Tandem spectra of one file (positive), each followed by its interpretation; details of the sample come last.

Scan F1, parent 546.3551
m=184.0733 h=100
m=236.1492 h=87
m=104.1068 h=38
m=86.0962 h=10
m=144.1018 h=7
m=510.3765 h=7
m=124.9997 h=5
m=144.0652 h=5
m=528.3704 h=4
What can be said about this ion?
LPC 20:3, C28H52NO7P, [M+H]+; lysophosphatidylcholine by its class-specific fragments. The chain is known only by its carbons and double bonds. RT = 18.3 min.
Peak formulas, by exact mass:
86.0962 C5H12N+
104.1068 C5H14NO+
124.9997 C2H6O4P+
144.0652 C6H10NO3+
144.1018 C7H14NO2+
184.0733 C5H15NO4P+

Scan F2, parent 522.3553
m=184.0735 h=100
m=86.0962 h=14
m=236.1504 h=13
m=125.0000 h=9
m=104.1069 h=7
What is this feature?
Level 3: LPC 18:1 | C26H52NO7P | [M+H]+. The chain is known only by its carbons and double bonds. RT = 18.3 min.
Peak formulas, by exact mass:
86.0962 C5H12N+
104.1069 C5H14NO+
125.0000 C2H6O4P+
184.0735 C5H15NO4P+

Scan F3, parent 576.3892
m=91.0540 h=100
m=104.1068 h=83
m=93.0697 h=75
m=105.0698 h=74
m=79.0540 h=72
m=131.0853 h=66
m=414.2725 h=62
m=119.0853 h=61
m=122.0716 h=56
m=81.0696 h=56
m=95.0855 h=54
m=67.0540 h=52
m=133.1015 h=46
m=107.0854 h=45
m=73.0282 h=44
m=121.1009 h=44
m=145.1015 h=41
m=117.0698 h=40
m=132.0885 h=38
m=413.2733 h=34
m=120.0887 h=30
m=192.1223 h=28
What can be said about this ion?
Composition C33H54NO7+; not identified further. RT = 17.3 min.
Peak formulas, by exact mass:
67.0540 C5H7+
73.0282 C3H5O2+
79.0540 C6H7+
81.0696 C6H9+
91.0540 C7H7+
93.0697 C7H9+
95.0855 C7H11+
104.1068 C5H14NO+
105.0698 C8H9+
107.0854 C8H11+
117.0698 C9H9+
119.0853 C9H11+
121.1009 C9H13+
131.0853 C10H11+
133.1015 C10H13+
145.1015 C11H13+
192.1223 C8H18NO4+

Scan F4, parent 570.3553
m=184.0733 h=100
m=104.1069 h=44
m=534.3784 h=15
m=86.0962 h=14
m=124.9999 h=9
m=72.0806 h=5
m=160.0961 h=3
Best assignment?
Lipid: LPC 22:5 (C30H52NO7P, [M+H]+). Double-bond position and branching are not determined. RT = 18.2 min.
Peak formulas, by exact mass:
72.0806 C4H10N+
86.0962 C5H12N+
104.1069 C5H14NO+
124.9999 C2H6O4P+
184.0733 C5H15NO4P+

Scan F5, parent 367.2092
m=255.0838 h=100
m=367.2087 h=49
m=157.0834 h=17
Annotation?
Likely formula C18H32O6 ([M+Na]+, ion C18H32NaO6+). Class: Fatty Acyls. RT = 18.2 min.
Peak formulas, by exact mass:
157.0834 C6H14NaO3+
255.0838 C10H16NaO6+
367.2087 C18H32NaO6+ precursor

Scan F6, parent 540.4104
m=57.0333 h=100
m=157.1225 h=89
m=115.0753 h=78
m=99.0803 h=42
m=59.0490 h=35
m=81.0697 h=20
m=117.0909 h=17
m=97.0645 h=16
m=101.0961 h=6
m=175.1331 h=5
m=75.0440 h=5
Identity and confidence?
Likely formula C27H54O9 ([M+NH4]+, ion C27H58NO9+). RT = 17.8 min.
Structure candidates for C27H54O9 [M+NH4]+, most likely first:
0.19 C=CCOCC(C)OCC(C)OCC(C)OCC(C)OCC(C)OCC(C)OCC(C)OCC(C)O (in silico)
0.03 C=CCOC(C)COC(C)COC(C)COC(C)COC(C)COC(C)COC(C)COC(C)CO (in silico)
0.78 not listed
Peak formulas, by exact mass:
57.0333 C3H5O+
59.0490 C3H7O+
75.0440 C3H7O2+
81.0697 C6H9+
97.0645 C6H9O+
99.0803 C6H11O+
101.0961 C6H13O+
115.0753 C6H11O2+
117.0909 C6H13O2+
157.1225 C9H17O2+
175.1331 C9H19O3+

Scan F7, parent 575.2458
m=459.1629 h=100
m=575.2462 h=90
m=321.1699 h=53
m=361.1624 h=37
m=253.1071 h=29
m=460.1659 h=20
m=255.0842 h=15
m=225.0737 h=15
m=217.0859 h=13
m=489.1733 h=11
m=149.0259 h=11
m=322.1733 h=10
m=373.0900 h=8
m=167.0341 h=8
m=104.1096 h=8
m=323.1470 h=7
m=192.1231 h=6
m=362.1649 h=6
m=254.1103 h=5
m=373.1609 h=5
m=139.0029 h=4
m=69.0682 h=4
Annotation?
Likely formula C28H40O11 ([M+Na]+, ion C28H40NaO11+). RT = 17.1 min.
Peak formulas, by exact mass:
167.0341 C8H7O4+
217.0859 C13H13O3+
225.0737 C9H14NaO5+
253.1071 C13H17O5+
255.0842 C10H16NaO6+
321.1699 C18H25O5+
323.1470 C15H24NaO6+
361.1624 C18H26NaO6+
373.0900 C17H18NaO8+
459.1629 C22H28NaO9+
489.1733 C23H30NaO10+ loss of C5H10O
575.2462 C28H40NaO11+ precursor

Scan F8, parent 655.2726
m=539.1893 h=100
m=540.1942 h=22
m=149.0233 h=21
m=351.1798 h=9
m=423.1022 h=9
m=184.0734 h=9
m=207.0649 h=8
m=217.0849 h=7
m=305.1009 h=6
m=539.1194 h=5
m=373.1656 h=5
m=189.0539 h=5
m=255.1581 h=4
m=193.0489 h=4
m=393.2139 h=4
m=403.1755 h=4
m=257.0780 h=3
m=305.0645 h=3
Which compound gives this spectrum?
Likely formula C33H44O12 ([M+Na]+, ion C33H44NaO12+). RT = 18.2 min.
Peak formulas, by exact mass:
149.0233 C8H5O3+
189.0539 C11H9O3+
207.0649 C11H11O4+
217.0849 C13H13O3+
351.1798 C19H27O6+
373.1656 C21H25O6+
539.1893 C27H32NaO10+

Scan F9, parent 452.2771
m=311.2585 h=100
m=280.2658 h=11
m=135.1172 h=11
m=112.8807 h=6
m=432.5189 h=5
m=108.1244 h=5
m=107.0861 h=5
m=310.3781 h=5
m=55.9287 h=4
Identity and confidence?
Fragments are those of a lysophosphatidylethanolamine. Mass fits LPE 16:1, C21H42NO7P, as [M+H]+. RT = 17.3 min.
Peak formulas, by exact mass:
107.0861 C8H11+
135.1172 C10H15+
311.2585 C19H35O3+

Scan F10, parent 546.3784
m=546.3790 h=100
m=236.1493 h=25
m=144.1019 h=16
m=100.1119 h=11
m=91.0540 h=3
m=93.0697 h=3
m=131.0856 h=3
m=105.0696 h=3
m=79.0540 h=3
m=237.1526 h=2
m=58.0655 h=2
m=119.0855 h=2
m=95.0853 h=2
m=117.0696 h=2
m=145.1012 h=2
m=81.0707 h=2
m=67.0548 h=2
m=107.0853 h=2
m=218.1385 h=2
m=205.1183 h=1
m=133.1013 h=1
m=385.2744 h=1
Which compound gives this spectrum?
Lipid: LDGTS 22:6 (C32H51NO6, [M+H]+). RT = 17.2 min.
Peak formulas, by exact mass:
58.0655 C3H8N+
67.0548 C5H7+
79.0540 C6H7+
81.0707 C6H9+
91.0540 C7H7+
93.0697 C7H9+
95.0853 C7H11+
100.1119 C6H14N+
105.0696 C8H9+
107.0853 C8H11+
117.0696 C9H9+
119.0855 C9H11+
131.0856 C10H11+
133.1013 C10H13+
144.1019 C7H14NO2+
145.1012 C11H13+
218.1385 C10H20NO4+
236.1493 C10H22NO5+
385.2744 C25H37O3+
546.3790 C32H52NO6+ precursor

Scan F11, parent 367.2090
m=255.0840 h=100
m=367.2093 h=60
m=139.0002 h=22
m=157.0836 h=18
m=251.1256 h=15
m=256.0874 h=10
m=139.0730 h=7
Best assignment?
Likely formula C18H32O6 ([M+Na]+, ion C18H32NaO6+). Class: Fatty Acyls. RT = 18.3 min.
Peak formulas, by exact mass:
139.0002 C4H4NaO4+
139.0730 C6H12NaO2+
157.0836 C6H14NaO3+
251.1256 C12H20NaO4+
255.0840 C10H16NaO6+
367.2093 C18H32NaO6+ precursor

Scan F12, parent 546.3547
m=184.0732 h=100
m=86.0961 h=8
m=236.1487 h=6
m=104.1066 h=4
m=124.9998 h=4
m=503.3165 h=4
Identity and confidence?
lysophosphatidylcholine; LPC 20:3; C28H52NO7P; [M+H]+. The chain is known only by its carbons and double bonds. RT = 18.1 min.
Peak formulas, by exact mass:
86.0961 C5H12N+
104.1066 C5H14NO+
184.0732 C5H15NO4P+

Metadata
Source given for the study: environmental samples
Mass spectrometer: Q Exactive
Preparation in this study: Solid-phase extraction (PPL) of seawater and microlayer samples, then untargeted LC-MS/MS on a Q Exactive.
Sample: extract: solid-phase extraction (PPL); material: total organic matter; setting: seaspray mesocosm
Data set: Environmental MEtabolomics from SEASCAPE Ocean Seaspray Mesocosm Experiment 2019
